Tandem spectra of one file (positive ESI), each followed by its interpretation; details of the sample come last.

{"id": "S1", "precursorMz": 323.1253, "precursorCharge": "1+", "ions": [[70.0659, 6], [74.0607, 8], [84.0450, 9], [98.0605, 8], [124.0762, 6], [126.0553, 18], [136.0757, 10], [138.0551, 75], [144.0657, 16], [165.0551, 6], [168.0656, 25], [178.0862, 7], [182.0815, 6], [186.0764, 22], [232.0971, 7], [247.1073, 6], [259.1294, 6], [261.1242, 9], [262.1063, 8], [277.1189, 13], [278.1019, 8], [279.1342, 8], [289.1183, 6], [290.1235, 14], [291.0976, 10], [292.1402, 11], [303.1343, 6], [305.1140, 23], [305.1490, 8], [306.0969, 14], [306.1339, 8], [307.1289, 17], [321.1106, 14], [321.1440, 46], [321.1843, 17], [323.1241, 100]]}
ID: Composition C15H19N2O6+; not identified further. (p = 0.97). Retention time: 157 s.
Assigned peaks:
  70.0659 C4H8N+
  74.0607 C3H8NO+
  84.0450 C4H6NO+
  98.0605 C5H8NO+
  124.0762 C7H10NO+
  126.0553 C6H8NO2+
  136.0757 C8H10NO+
  138.0551 C7H8NO2+
  144.0657 C6H10NO3+
  165.0551 C9H9O3+
  168.0656 C8H10NO3+
  178.0862 C10H12NO2+
  182.0815 C9H12NO3+
  186.0764 C8H12NO4+
  232.0971 C13H14NO3+
  247.1073 C13H15N2O3+
  261.1242 C14H17N2O3+
  277.1189 C14H17N2O4+
  278.1019 C14H16NO5+
  279.1342 C14H19N2O4+
  291.0976 C14H15N2O5+
  305.1140 C15H17N2O5+
  306.0969 C15H16NO6+
  323.1241 C15H19N2O6+ precursor

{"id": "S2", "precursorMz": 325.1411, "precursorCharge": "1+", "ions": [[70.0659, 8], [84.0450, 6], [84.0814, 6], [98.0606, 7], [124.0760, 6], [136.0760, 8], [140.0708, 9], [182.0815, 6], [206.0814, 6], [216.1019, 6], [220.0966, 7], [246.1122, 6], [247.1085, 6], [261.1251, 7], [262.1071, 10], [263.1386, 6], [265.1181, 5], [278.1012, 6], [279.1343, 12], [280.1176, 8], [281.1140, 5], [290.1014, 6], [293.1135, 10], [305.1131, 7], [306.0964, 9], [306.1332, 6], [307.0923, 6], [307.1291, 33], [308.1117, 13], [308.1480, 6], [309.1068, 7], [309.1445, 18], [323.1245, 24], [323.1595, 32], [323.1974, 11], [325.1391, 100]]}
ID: Composition C15H21N2O6+; not identified further. (p = 0.91). Retention time: 154 s.
Assigned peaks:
  70.0659 C4H8N+
  84.0450 C4H6NO+
  84.0814 C5H10N+
  98.0606 C5H8NO+
  124.0760 C7H10NO+
  136.0760 C8H10NO+
  140.0708 C7H10NO2+
  182.0815 C9H12NO3+
  206.0814 C11H12NO3+
  216.1019 C13H14NO2+
  220.0966 C12H14NO3+
  246.1122 C14H16NO3+
  247.1085 C13H15N2O3+
  261.1251 C14H17N2O3+
  262.1071 C14H16NO4+
  263.1386 C14H19N2O3+
  265.1181 C13H17N2O4+
  279.1343 C14H19N2O4+
  280.1176 C14H18NO5+
  281.1140 C13H17N2O5+
  290.1014 C15H16NO5+
  293.1135 C14H17N2O5+
  307.1291 C15H19N2O5+
  325.1391 C15H21N2O6+ precursor

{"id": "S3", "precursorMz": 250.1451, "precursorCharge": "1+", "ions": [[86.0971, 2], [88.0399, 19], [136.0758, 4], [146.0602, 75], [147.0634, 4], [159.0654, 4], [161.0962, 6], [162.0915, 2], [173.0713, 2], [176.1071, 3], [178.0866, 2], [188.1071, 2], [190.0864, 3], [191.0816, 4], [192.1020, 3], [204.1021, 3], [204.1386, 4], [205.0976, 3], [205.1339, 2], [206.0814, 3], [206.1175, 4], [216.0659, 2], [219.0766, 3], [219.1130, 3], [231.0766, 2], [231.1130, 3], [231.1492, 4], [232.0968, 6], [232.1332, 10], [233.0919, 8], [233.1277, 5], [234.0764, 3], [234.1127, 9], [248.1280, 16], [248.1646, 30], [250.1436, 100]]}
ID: Composition C14H20NO3+; not identified further. (p = 0.99). Retention time: 157 s.
Assigned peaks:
  88.0399 C3H6NO2+
  136.0758 C8H10NO+
  146.0602 C9H8NO+
  161.0962 C11H13O+
  176.1071 C11H14NO+
  190.0864 C11H12NO2+
  204.1021 C12H14NO2+
  204.1386 C13H18NO+
  206.1175 C12H16NO2+
  232.1332 C14H18NO2+
  234.1127 C13H16NO3+
  250.1436 C14H20NO3+ precursor

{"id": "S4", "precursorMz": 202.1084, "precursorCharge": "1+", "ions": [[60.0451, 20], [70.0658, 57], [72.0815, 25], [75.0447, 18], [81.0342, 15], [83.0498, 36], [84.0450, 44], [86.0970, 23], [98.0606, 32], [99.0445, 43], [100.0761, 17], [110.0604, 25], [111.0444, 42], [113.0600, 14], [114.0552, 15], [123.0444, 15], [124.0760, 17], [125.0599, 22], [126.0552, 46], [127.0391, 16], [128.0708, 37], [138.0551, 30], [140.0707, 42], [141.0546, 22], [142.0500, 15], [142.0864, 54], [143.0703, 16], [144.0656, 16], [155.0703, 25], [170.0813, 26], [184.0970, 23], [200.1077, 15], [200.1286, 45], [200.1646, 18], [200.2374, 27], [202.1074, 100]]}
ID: Composition C9H16NO4+; not identified further. (p = 0.97). Retention time: 154 s.
Assigned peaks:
  60.0451 C2H6NO+
  70.0658 C4H8N+
  72.0815 C4H10N+
  75.0447 C3H7O2+
  81.0342 C5H5O+
  83.0498 C5H7O+
  84.0450 C4H6NO+
  86.0970 C5H12N+
  98.0606 C5H8NO+
  99.0445 C5H7O2+
  100.0761 C5H10NO+
  110.0604 C6H8NO+
  111.0444 C6H7O2+
  113.0600 C6H9O2+
  114.0552 C5H8NO2+
  123.0444 C7H7O2+
  124.0760 C7H10NO+
  125.0599 C7H9O2+
  126.0552 C6H8NO2+
  127.0391 C6H7O3+
  128.0708 C6H10NO2+
  138.0551 C7H8NO2+
  140.0707 C7H10NO2+
  141.0546 C7H9O3+
  142.0500 C6H8NO3+
  142.0864 C7H12NO2+
  143.0703 C7H11O3+
  144.0656 C6H10NO3+
  155.0703 C8H11O3+
  170.0813 C8H12NO3+
  184.0970 C9H14NO3+
  202.1074 C9H16NO4+ precursor

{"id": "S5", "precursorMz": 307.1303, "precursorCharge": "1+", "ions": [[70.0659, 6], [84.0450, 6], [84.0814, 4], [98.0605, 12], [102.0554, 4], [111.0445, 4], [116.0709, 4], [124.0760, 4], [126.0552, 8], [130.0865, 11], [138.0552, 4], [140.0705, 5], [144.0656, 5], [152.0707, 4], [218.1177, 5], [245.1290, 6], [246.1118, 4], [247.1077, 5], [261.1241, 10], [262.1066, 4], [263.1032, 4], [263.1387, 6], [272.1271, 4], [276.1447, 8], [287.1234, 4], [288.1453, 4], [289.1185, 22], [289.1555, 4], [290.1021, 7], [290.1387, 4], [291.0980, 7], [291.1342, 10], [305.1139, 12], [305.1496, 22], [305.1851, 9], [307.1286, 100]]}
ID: Composition C15H19N2O5+; not identified further. (p = 0.98). Retention time: 156 s.
Assigned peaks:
  70.0659 C4H8N+
  84.0450 C4H6NO+
  84.0814 C5H10N+
  98.0605 C5H8NO+
  102.0554 C4H8NO2+
  111.0445 C6H7O2+
  116.0709 C5H10NO2+
  124.0760 C7H10NO+
  126.0552 C6H8NO2+
  130.0865 C6H12NO2+
  138.0552 C7H8NO2+
  140.0705 C7H10NO2+
  144.0656 C6H10NO3+
  152.0707 C8H10NO2+
  218.1177 C13H16NO2+
  245.1290 C14H17N2O2+
  246.1118 C14H16NO3+
  247.1077 C13H15N2O3+
  261.1241 C14H17N2O3+
  262.1066 C14H16NO4+
  263.1032 C13H15N2O4+
  263.1387 C14H19N2O3+
  289.1185 C15H17N2O4+
  290.1021 C15H16NO5+
  291.0980 C14H15N2O5+
  307.1286 C15H19N2O5+ precursor

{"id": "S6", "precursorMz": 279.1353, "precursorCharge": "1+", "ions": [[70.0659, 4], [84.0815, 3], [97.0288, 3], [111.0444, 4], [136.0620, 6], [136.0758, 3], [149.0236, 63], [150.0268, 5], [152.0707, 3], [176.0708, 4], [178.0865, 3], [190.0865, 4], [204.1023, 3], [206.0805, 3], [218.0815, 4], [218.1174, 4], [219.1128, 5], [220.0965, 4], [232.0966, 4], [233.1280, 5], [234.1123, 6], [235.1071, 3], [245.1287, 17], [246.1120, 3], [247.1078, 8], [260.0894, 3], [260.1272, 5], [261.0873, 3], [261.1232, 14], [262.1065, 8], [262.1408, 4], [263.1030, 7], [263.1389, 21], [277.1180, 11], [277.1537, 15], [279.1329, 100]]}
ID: Composition C14H19N2O4+; not identified further. (p = 0.98). Retention time: 155 s.
Assigned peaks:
  70.0659 C4H8N+
  84.0815 C5H10N+
  97.0288 C5H5O2+
  111.0444 C6H7O2+
  136.0758 C8H10NO+
  149.0236 C8H5O3+
  152.0707 C8H10NO2+
  176.0708 C10H10NO2+
  178.0865 C10H12NO2+
  190.0865 C11H12NO2+
  204.1023 C12H14NO2+
  206.0805 C11H12NO3+
  218.0815 C12H12NO3+
  218.1174 C13H16NO2+
  219.1128 C12H15N2O2+
  220.0965 C12H14NO3+
  232.0966 C13H14NO3+
  233.1280 C13H17N2O2+
  234.1123 C13H16NO3+
  235.1071 C12H15N2O3+
  247.1078 C13H15N2O3+
  261.1232 C14H17N2O3+
  262.1065 C14H16NO4+
  263.1030 C13H15N2O4+
  279.1329 C14H19N2O4+ precursor

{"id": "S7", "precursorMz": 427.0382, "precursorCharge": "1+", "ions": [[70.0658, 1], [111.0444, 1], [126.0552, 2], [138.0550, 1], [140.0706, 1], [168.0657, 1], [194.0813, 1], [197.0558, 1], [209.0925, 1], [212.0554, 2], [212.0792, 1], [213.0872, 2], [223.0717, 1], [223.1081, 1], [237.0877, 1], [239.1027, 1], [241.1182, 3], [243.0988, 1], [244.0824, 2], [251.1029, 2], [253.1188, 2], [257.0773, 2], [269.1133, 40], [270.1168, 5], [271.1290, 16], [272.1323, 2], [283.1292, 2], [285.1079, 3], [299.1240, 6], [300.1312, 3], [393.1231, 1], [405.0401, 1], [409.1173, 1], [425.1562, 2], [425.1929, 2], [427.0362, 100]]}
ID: Unassigned. Retention time: 154 s.

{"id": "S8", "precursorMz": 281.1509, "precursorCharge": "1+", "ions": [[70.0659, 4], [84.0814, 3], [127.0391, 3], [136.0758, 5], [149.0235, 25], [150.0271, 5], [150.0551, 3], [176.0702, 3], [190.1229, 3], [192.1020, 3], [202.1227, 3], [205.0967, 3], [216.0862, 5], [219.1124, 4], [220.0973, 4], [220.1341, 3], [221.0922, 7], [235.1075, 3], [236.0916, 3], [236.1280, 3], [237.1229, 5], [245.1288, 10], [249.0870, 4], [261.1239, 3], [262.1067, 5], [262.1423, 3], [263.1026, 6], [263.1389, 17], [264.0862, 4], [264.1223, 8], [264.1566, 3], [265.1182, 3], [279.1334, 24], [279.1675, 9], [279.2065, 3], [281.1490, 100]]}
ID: Best ion formula, uncertain: C14H21N2O4+. (p = 0.75). Retention time: 152 s.
Assigned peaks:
  70.0659 C4H8N+
  84.0814 C5H10N+
  127.0391 C6H7O3+
  136.0758 C8H10NO+
  149.0235 C8H5O3+
  150.0551 C8H8NO2+
  176.0702 C10H10NO2+
  190.1229 C12H16NO+
  192.1020 C11H14NO2+
  202.1227 C13H16NO+
  205.0967 C11H13N2O2+
  219.1124 C12H15N2O2+
  220.0973 C12H14NO3+
  220.1341 C13H18NO2+
  221.0922 C11H13N2O3+
  235.1075 C12H15N2O3+
  236.0916 C12H14NO4+
  236.1280 C13H18NO3+
  237.1229 C12H17N2O3+
  245.1288 C14H17N2O2+
  263.1389 C14H19N2O3+
  264.1223 C14H18NO4+
  265.1182 C13H17N2O4+
  281.1490 C14H21N2O4+ precursor

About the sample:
Listed for the study as a whole: Synechococcus, environmental samples
Mass spectrometer: Q Exactive HF-X
Preparation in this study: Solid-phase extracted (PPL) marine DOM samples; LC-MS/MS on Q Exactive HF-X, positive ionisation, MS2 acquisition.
Method: positive mode, MS2, Q Exactive HF-X
Project: DOM Interlab-LCMS 2021 - lab 18
